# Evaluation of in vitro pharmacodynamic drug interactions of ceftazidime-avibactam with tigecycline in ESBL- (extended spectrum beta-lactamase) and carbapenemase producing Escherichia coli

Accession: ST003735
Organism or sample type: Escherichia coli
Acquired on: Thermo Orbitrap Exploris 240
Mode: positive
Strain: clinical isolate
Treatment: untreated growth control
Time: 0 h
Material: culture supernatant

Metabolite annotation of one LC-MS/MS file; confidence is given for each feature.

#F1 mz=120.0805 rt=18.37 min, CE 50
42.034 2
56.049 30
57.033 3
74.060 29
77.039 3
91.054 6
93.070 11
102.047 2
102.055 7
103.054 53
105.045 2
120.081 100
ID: The ion is C8H10N+. Possibly formed in the source.
Fragment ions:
56.049 = C3H6N+ loss of C5H4
77.039 = C6H5+ loss of C2H5N
91.054 = C7H7+ loss of CH3N
93.070 = C7H9+ loss of HCN
103.054 = C8H7+ loss of NH3
120.081 = precursor

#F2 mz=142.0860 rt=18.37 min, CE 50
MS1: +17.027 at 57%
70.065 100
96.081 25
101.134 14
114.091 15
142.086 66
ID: The ion is C7H12NO2+.
Fragment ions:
70.065 = C4H8N+ loss of C3H4O2
96.081 = C6H10N+ loss of CH2O2
114.091 = C6H12NO+ loss of CO
142.086 = precursor
Structure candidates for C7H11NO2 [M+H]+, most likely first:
CC1OC(=O)C2CCCN12: 0.18
not listed: 0.82

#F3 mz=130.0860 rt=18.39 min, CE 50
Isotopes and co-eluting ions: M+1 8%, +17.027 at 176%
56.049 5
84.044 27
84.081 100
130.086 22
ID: The ion is C6H12NO2+.
Fragment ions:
56.049 = C3H6N+ loss of C3H6O2
84.044 = C4H6NO+ loss of C2H6O
84.081 = C5H10N+ loss of CH2O2
130.086 = precursor

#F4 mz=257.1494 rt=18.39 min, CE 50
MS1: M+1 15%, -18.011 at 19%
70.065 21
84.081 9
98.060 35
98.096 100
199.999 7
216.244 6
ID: Likely formula C12H20N2O4 ([M+H]+, ion C12H21N2O4+).
Fragment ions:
70.065 = C4H8N+ loss of C8H13NO4
84.081 = C5H10N+ loss of C7H11NO4
98.060 = C5H8NO+ loss of C7H13NO3
98.096 = C6H12N+ loss of C6H9NO4
Structure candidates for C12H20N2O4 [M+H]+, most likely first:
CCC(C)C(NC(=O)CN1CCCC1=O)C(=O)O: 0.10
CC(C)CC(NC(=O)C1CCCN1C=O)C(=O)O (in silico): 0.06
CCC(C)C(NC(=O)C1CCCN1C=O)C(=O)O (in silico): 0.05
CC(C)CC(NC(=O)CN1CCCC1=O)C(=O)O: 0.03
not listed: 0.76

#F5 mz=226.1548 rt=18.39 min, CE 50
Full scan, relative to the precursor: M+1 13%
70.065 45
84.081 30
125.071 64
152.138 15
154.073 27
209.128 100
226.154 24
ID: Likely formula C11H19N3O2 ([M+H]+, ion C11H20N3O2+). Likely class: Carboxylic acids and derivatives.
Fragment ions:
70.065 = C4H8N+ loss of C7H12N2O2
84.081 = C5H10N+ loss of C6H10N2O2
125.071 = C6H9N2O+ loss of C5H11NO
154.073 = C7H10N2O2+•
209.128 = C11H17N2O2+ loss of NH3
226.154 = precursor
Structure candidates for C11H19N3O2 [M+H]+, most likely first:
NCCCCC1NC(=O)C2CCCN2C1=O: 0.30
not listed: 0.70

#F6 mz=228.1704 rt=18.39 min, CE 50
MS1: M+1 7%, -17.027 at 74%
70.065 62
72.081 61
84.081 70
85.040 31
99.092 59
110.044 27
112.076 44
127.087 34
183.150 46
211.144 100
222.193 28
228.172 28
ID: The ion is C11H22N3O2+.
Fragment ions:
70.065 = C4H8N+ loss of C7H14N2O2
72.081 = C4H10N+ loss of C7H12N2O2
84.081 = C5H10N+ loss of C6H12N2O2
85.040 = C3H5N2O+ loss of C8H17NO
99.092 = C5H11N2+ loss of C6H11NO2
112.076 = C6H10NO+ loss of C5H12N2O
127.087 = C6H11N2O+ loss of C5H11NO
183.150 = C10H19N2O+ loss of CH3NO
211.144 = C11H19N2O2+ loss of NH3
228.172 = precursor

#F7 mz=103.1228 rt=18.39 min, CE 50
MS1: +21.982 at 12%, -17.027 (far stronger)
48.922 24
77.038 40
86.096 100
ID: Likely formula C5H14N2 ([M+H]+, ion C5H15N2+). Likely class: Organonitrogen compounds.
Fragment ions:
86.096 = C5H12N+ loss of NH3
Structure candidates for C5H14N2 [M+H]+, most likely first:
Cadaverine, NCCCCCN: 0.30
Dimethylaminopropylamine, CN(C)CCCN: 0.08
N-Isopropylethylenediamine, CC(C)NCCN: 0.04
not listed: 0.58

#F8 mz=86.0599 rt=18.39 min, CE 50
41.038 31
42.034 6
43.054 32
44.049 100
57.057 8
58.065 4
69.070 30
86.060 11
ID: Likely formula C4H7NO ([M+H]+, ion C4H8NO+).
Fragment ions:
41.038 = C3H5+ loss of CH3NO
42.034 = C2H4N+ loss of C2H4O
43.054 = C3H7+ loss of HNCO
44.049 = C2H6N+ loss of C2H2O
86.060 = precursor
Structure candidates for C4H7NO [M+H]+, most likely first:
pyrrolidin-3-one, O=C1CCNC1: 0.10
2-methylazetidin-3-one, CC1NCC1=O: 0.03
not listed: 0.87

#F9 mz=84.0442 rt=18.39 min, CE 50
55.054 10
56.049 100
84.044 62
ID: The ion is C4H6NO+. Possibly formed in the source.
Fragment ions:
56.049 = C3H6N+ loss of CO
84.044 = precursor

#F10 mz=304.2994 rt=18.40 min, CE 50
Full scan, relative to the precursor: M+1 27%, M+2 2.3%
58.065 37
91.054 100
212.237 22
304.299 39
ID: [M]+ of C21H38N: Benzododecinium, CCCCCCCCCCCC[N+](C)(C)Cc1ccccc1, or an isomer much like it.
Fragment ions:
58.065 = C3H8N+
91.054 = C7H7+
212.237 = C14H30N+ loss of C7H8
304.299 = precursor
Structure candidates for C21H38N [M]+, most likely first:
Benzododecinium, CCCCCCCCCCCC[N+](C)(C)Cc1ccccc1: 0.97
not listed: 0.03

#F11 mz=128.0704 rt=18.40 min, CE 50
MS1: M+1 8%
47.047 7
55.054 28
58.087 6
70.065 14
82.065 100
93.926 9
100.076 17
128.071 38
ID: The ion is C6H10NO2+.
Fragment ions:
55.054 = C4H7+ loss of C2H3NO2
70.065 = C4H8N+ loss of C2H2O2
82.065 = C5H8N+ loss of CH2O2
100.076 = C5H10NO+ loss of CO
128.071 = precursor

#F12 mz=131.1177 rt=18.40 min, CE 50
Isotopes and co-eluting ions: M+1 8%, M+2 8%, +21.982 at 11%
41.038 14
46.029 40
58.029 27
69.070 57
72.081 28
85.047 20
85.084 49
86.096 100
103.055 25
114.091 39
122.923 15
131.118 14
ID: Likely formula C6H14N2O ([M+H]+, ion C6H15N2O+).
Fragment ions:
41.038 = C3H5+ loss of C3H10N2O
46.029 = CH4NO+ loss of C5H11N
58.029 = C2H4NO+ loss of C4H11N
69.070 = C5H9+ loss of CH6N2O
72.081 = C4H10N+ loss of C2H5NO
86.096 = C5H12N+ loss of CH3NO
114.091 = C6H12NO+ loss of NH3
131.118 = precursor
Structure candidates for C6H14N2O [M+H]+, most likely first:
N-(5-aminopentyl)formamide, NCCCCCNC=O: 0.45
not listed: 0.55

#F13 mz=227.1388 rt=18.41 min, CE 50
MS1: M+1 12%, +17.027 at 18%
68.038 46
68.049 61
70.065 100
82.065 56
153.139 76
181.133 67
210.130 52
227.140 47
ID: Likely formula C11H18N2O3 ([M+H]+, ion C11H19N2O3+). Likely class: Carboxylic acids and derivatives.
Fragment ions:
68.049 = C4H6N+ loss of C7H13NO3
70.065 = C4H8N+ loss of C7H11NO3
82.065 = C5H8N+ loss of C6H11NO3
153.139 = C9H17N2+ loss of C2H2O3
181.133 = C10H17N2O+ loss of CH2O2
227.140 = precursor

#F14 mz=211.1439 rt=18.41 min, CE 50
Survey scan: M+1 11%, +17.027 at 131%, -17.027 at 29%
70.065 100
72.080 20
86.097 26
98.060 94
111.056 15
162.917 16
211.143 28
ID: The ion is C11H19N2O2+.
Fragment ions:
70.065 = C4H8N+ loss of C7H11NO2
72.080 = C4H10N+ loss of C7H9NO2
86.097 = C5H12N+ loss of C6H7NO2
98.060 = C5H8NO+ loss of C6H11NO
111.056 = C5H7N2O+ loss of C6H12O
211.143 = precursor

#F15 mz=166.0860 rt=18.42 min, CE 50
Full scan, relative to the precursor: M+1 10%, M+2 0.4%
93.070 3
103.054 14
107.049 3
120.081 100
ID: Phenylalanine, C9H11NO2, [M+H]+, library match (level 2). SMILES NC(Cc1ccccc1)C(=O)O.
Fragment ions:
93.070 = C7H9+ loss of C2H3NO2
103.054 = C8H7+ loss of CH5NO2
107.049 = C7H7O+ loss of C2H5NO
120.081 = C8H10N+ loss of CH2O2

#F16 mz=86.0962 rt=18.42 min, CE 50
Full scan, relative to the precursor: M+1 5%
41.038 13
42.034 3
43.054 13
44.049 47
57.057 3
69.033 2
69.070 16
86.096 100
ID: The ion is C5H12N+.
Fragment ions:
41.038 = C3H5+ loss of C2H7N
42.034 = C2H4N+ loss of C3H8
43.054 = C3H7+ loss of C2H5N
44.049 = C2H6N+ loss of C3H6
69.070 = C5H9+ loss of NH3
86.096 = precursor

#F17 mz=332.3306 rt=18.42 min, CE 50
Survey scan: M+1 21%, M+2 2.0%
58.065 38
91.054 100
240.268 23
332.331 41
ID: [M]+ of C23H42N: Benzyl-dimethyl-tetradecylammonium, CCCCCCCCCCCCCC[N+](C)(C)Cc1ccccc1, or an isomer much like it.
Fragment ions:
58.065 = C3H8N+
91.054 = C7H7+
240.268 = C16H34N+ loss of C7H8
332.331 = precursor
Structure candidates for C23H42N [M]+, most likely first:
Benzyl-dimethyl-tetradecylammonium, CCCCCCCCCCCCCC[N+](C)(C)Cc1ccccc1: 0.97
not listed: 0.03

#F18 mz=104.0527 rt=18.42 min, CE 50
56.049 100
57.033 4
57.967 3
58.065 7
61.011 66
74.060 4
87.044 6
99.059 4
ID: The ion is C4H10NS+. Possibly formed in the source.
Fragment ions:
56.049 = C3H6N+ loss of CH4S
58.065 = C3H8N+ loss of CH2S
61.011 = C2H5S+ loss of C2H5N

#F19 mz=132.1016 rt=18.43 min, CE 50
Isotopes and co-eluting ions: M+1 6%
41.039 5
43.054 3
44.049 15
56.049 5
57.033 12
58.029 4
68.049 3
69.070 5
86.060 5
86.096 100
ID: Tentative: Leucine (C6H13NO2, [M+H]+), CC(C)CC(N)C(=O)O, or a close isomer. Ambiguous: Norleucine (CCCCC(N)C(=O)O) fits too.
Fragment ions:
41.039 = C3H5+ loss of C3H9NO2
43.054 = C3H7+ loss of C3H7NO2
44.049 = C2H6N+ loss of C4H8O2
69.070 = C5H9+ loss of CH5NO2
86.096 = C5H12N+ loss of CH2O2

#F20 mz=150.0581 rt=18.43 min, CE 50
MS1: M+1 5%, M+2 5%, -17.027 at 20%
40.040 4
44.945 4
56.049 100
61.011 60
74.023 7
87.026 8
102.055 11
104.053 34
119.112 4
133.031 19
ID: Putatively Methionine (C5H11NO2S, [M+H]+): CSCCC(N)C(=O)O.
Fragment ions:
56.049 = C3H6N+ loss of C2H6O2S
61.011 = C2H5S+ loss of C3H7NO2
74.023 = C2H4NO2+ loss of C3H8S
87.026 = C4H7S+ loss of CH5NO2
102.055 = C4H8NO2+ loss of CH4S
104.053 = C4H10NS+ loss of CH2O2
133.031 = C5H9O2S+ loss of NH3
